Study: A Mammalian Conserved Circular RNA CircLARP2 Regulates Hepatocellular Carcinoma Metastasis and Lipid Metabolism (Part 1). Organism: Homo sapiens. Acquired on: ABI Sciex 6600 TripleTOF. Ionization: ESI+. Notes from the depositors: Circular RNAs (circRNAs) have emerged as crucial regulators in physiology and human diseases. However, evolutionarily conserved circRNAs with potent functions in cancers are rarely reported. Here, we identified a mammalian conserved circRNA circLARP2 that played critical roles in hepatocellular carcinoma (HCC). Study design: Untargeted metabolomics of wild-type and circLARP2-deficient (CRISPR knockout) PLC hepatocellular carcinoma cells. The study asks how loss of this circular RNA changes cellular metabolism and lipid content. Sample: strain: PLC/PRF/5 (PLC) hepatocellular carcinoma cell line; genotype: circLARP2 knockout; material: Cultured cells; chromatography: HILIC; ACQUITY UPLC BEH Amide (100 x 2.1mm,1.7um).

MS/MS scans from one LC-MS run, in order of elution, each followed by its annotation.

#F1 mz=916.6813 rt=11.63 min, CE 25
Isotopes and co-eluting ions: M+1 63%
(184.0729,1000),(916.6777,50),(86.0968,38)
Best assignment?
C54H95NO8P+; most likely C54H94NO8P as [M+H]+. No structure assigned. Likely class: Glycerophospholipids.
Peak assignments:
184.0729 = C5H15NO4P+
916.6777 = C54H95NO8P+ (precursor)

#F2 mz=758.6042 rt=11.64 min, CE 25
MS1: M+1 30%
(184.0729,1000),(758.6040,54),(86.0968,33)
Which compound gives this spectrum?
C43H85NO7P+; most likely C43H84NO7P as [M+H]+. No structure assigned. Likely class: Glycerophospholipids.
Peak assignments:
184.0729 = C5H15NO4P+
758.6040 = C43H85NO7P+ (precursor)

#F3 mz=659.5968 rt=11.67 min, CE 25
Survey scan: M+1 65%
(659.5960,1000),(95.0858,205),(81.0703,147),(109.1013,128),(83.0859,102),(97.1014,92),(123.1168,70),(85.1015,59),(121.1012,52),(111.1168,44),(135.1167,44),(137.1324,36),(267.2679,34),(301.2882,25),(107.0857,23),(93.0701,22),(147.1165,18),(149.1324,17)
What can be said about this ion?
Ion formula probably C43H79O4+.
Peak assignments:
81.0703 = C6H9+
83.0859 = C6H11+
85.1015 = C6H13+
93.0701 = C7H9+
95.0858 = C7H11+
97.1014 = C7H13+
107.0857 = C8H11+
109.1013 = C8H13+
111.1168 = C8H15+
121.1012 = C9H13+
123.1168 = C9H15+
135.1167 = C10H15+
137.1324 = C10H17+
147.1165 = C11H15+
149.1324 = C11H17+
267.2679 = C18H35O+
659.5960 = C43H79O4+ (precursor)

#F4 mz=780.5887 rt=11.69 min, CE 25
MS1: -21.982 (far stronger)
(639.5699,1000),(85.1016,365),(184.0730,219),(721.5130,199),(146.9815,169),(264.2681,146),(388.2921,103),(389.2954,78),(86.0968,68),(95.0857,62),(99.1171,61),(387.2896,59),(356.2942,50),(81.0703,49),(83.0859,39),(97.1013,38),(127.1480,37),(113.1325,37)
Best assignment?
The ion is C45H83NO7P+. Likely class: Glycerophospholipids.
Peak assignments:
81.0703 = C6H9+
85.1016 = C6H13+
86.0968 = C5H12N+
95.0857 = C7H11+
99.1171 = C7H15+
184.0730 = C5H15NO4P+
264.2681 = C18H34N+
356.2942 = C24H38NO+
387.2896 = C25H39O3+
639.5699 = C43H75O3+

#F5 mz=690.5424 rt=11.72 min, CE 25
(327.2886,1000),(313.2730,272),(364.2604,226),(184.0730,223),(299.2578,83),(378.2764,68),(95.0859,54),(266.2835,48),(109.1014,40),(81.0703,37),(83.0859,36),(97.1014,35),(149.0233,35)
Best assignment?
[M+H]+ of PE O-33:1, C38H76NO7P.
Peak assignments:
95.0859 = C7H11+
109.1014 = C8H13+
184.0730 = C5H15NO4P+
299.2578 = C18H35O3+
313.2730 = C19H37O3+
327.2886 = C20H39O3+
364.2604 = C18H39NO4P+
378.2764 = C19H41NO4P+

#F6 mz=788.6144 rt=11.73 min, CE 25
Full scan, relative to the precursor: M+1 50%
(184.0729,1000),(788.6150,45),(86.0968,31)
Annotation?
C44H87NO8P+; most likely C44H86NO8P as [M+H]+. No structure assigned. Likely class: Glycerophospholipids.
Peak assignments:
184.0729 = C5H15NO4P+
788.6150 = C44H87NO8P+ (precursor)

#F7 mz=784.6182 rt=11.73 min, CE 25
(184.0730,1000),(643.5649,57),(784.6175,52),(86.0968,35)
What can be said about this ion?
C45H87NO7P+; most likely C45H86NO7P as [M+H]+. No structure assigned. Likely class: Glycerophospholipids.
Peak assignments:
184.0730 = C5H15NO4P+
643.5649 = C42H75O4+
784.6175 = C45H87NO7P+ (precursor)

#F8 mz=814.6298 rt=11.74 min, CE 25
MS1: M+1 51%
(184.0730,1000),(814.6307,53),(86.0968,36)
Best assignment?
C46H89NO8P+; most likely C46H88NO8P as [M+H]+. No structure assigned. Likely class: Glycerophospholipids.
Peak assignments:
184.0730 = C5H15NO4P+
814.6307 = C46H89NO8P+ (precursor)

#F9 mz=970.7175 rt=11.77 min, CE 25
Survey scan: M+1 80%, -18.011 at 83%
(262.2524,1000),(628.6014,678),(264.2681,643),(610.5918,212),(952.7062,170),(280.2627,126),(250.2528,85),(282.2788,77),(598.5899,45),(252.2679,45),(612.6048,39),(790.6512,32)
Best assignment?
C54H100NO13+; most likely C54H99NO13 as [M+H]+. No structure assigned. Likely class: Sphingolipids.
Peak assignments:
250.2528 = C17H32N+
252.2679 = C17H34N+
262.2524 = C18H32N+
264.2681 = C18H34N+
282.2788 = C18H36NO+
610.5918 = C42H76NO+
952.7062 = C54H98NO12+ loss of H2O

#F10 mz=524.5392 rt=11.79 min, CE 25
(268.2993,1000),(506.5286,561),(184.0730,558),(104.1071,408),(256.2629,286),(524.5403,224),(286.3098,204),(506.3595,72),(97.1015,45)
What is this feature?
Unassigned.

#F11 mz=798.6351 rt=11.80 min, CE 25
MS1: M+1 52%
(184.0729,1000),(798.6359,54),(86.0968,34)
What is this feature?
C46H89NO7P+; most likely C46H88NO7P as [M+H]+. No structure assigned. Likely class: Glycerophospholipids.
Peak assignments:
184.0729 = C5H15NO4P+
798.6359 = C46H89NO7P+ (precursor)

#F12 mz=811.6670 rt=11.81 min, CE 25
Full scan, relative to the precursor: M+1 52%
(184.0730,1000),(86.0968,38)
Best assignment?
sphingomyelin; SM 42:3;O2; C47H91N2O6P; [M+H]+. Sum composition; the individual chains are not resolved.
Peak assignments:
184.0730 = C5H15NO4P+

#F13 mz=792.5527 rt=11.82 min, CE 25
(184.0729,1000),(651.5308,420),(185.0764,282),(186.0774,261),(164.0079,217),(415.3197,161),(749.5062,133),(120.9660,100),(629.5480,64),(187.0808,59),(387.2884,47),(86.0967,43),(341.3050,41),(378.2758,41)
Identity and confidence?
The ion is C43H80NNaO8P+. Likely class: Glycerophospholipids. This ion alone may not settle the call.
Peak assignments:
86.0967 = C5H12N+
164.0079 = C2H8NNaO4P+
341.3050 = C21H41O3+
387.2884 = C23H40NaO3+
629.5480 = C39H74NaO4+
651.5308 = C41H72NaO4+

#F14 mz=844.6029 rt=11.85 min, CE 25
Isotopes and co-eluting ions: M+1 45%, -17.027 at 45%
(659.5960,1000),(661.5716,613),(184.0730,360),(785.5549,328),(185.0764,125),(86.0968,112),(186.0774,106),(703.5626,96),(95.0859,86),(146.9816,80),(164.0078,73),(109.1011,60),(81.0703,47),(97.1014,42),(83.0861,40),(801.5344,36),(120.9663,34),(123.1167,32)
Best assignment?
C46H87NO10P+; most likely C46H86NO10P as [M+H]+. No structure assigned. Likely class: Glycerophospholipids.
Peak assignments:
81.0703 = C6H9+
86.0968 = C5H12N+
95.0859 = C7H11+
97.1014 = C7H13+
109.1011 = C8H13+
184.0730 = C5H15NO4P+
659.5960 = C43H79O4+
703.5626 = C40H80O7P+
785.5549 = C43H80NO9P+•

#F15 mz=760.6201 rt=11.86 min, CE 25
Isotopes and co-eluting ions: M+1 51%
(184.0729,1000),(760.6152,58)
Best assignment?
[M+H]+ of PC O-35:1, C43H86NO7P.
Peak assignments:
184.0729 = C5H15NO4P+
760.6152 = C43H87NO7P+ (precursor)

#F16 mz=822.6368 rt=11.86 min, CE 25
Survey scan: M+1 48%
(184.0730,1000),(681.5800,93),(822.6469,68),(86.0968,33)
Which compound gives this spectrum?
[M+H]+ of PC O-40:5, C48H88NO7P.
Peak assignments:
184.0730 = C5H15NO4P+
822.6469 = C48H89NO7P+ (precursor)

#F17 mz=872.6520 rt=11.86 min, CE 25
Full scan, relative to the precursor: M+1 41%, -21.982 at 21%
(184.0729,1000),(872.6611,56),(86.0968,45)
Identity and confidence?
Level 3: PC O-44:8 | C52H90NO7P | [M+H]+.
Peak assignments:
86.0968 = C5H12N+
184.0729 = C5H15NO4P+
872.6611 = C52H91NO7P+ (precursor)

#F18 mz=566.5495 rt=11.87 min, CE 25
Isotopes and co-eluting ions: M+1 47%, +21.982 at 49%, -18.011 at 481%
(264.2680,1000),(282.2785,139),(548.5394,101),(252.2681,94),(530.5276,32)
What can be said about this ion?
Fragments are those of a ceramide. Mass fits Cer 18:1;O2/18:0, C36H71NO3, as [M+H]+.
Peak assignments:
252.2681 = C17H34N+
264.2680 = C18H34N+
282.2785 = C18H36NO+
548.5394 = C36H70NO2+ loss of H2O

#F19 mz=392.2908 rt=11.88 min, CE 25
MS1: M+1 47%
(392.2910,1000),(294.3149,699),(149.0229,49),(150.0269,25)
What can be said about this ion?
The ion is C20H43NO4P+. May be an in-source fragment.
Peak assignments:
294.3149 = C20H40N+ loss of H3PO4
392.2910 = C20H43NO4P+ (precursor)

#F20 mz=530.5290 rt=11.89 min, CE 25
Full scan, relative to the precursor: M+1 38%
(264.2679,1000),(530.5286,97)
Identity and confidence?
The ion is C36H68NO+.
Peak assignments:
264.2679 = C18H34N+
530.5286 = C36H68NO+ (precursor)

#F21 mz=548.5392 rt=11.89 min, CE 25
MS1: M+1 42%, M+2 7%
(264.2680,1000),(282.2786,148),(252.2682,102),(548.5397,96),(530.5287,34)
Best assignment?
[M+H-H2O]+ of Cer 18:1;O2/18:0, C36H71NO3 (rule-based lipid annotation).
Peak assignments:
252.2682 = C17H34N+
264.2680 = C18H34N+
282.2786 = C18H36NO+
548.5397 = C36H70NO2+ (precursor)

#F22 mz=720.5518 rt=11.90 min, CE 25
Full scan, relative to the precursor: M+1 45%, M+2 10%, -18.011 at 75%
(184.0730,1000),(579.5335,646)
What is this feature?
The ion is C39H79NO8P+. Likely class: Glycerophospholipids.
Peak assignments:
184.0730 = C5H15NO4P+
579.5335 = C37H71O4+

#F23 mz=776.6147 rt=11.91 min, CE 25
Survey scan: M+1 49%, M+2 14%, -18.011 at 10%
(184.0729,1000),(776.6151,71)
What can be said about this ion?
[M+H]+ of PC 35:0, C43H86NO8P.
Peak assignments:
184.0729 = C5H15NO4P+
776.6151 = C43H87NO8P+ (precursor)

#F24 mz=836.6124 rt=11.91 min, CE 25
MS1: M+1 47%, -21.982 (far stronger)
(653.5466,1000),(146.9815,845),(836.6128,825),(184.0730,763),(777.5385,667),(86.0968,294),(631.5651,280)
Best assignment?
[M+Na]+ of PC 38:2, C46H88NO8P. This ion alone may not settle the call.
Peak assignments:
86.0968 = C5H12N+
146.9815 = C2H5NaO4P+
836.6128 = C46H88NNaO8P+ (precursor)

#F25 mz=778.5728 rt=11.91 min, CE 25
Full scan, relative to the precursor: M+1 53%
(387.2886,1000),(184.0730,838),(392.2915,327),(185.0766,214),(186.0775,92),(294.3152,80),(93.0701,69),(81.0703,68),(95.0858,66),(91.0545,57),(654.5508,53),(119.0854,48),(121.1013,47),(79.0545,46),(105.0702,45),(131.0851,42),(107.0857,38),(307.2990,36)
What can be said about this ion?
C45H81NO7P+; most likely C45H80NO7P as [M+H]+. No structure assigned. Likely class: Glycerophospholipids.
Peak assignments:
79.0545 = C6H7+
81.0703 = C6H9+
91.0545 = C7H7+
93.0701 = C7H9+
95.0858 = C7H11+
105.0702 = C8H9+
119.0854 = C9H11+
121.1013 = C9H13+
131.0851 = C10H11+
184.0730 = C5H15NO4P+
294.3152 = C20H40N+
387.2886 = C25H39O3+
392.2915 = C20H43NO4P+

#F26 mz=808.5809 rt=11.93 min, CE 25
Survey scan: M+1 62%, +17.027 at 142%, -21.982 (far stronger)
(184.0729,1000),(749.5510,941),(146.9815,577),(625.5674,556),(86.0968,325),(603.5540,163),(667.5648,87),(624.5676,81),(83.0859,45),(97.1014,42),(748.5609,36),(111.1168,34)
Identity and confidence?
The ion is C44H84NNaO8P+. Likely class: Glycerophospholipids. This ion alone may not settle the call.
Peak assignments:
83.0859 = C6H11+
86.0968 = C5H12N+
97.1014 = C7H13+
146.9815 = C2H5NaO4P+
624.5676 = C40H75NNaO2+
749.5510 = C44H78O7P+ loss of H6NNaO

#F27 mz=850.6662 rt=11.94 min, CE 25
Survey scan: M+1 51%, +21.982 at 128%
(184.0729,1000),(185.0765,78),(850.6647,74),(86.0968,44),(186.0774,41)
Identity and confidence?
Level 3: PC O-42:5 | C50H92NO7P | [M+H]+.
Peak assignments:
86.0968 = C5H12N+
184.0729 = C5H15NO4P+
850.6647 = C50H93NO7P+ (precursor)

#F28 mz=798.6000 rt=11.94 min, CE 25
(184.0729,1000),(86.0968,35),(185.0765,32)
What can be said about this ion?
C45H85NO8P+; most likely C45H84NO8P as [M+H]+. No structure assigned. Likely class: Glycerophospholipids.
Peak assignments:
184.0729 = C5H15NO4P+

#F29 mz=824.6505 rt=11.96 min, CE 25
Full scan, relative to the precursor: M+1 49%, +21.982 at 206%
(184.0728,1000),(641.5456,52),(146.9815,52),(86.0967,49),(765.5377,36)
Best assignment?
[M+H]+ of PC O-40:4, C48H90NO7P.
Peak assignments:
86.0967 = C5H12N+
184.0728 = C5H15NO4P+
